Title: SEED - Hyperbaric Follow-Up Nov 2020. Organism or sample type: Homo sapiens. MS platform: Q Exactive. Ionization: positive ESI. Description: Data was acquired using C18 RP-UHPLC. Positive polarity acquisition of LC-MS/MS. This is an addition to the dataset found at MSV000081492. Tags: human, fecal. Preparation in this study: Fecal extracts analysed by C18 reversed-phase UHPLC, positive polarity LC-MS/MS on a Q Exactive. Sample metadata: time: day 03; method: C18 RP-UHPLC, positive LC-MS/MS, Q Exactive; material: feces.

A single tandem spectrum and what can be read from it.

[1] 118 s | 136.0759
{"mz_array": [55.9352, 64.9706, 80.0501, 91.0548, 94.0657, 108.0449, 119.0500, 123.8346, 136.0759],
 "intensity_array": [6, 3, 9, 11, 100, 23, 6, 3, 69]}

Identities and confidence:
1 (136.0759): Composition C8H10NO+; not identified further. Possibly formed in the source.
Fragment ions: m/z 136.0759 precursor | m/z 119.0500 C8H7O+ (NH3 lost) | m/z 108.0449 C6H6NO+ (C2H4 lost) | m/z 94.0657 C6H8N+ (C2H2O lost) | m/z 91.0548 C7H7+ (CH3NO lost) | m/z 80.0501 C5H6N+ (C3H4O lost)
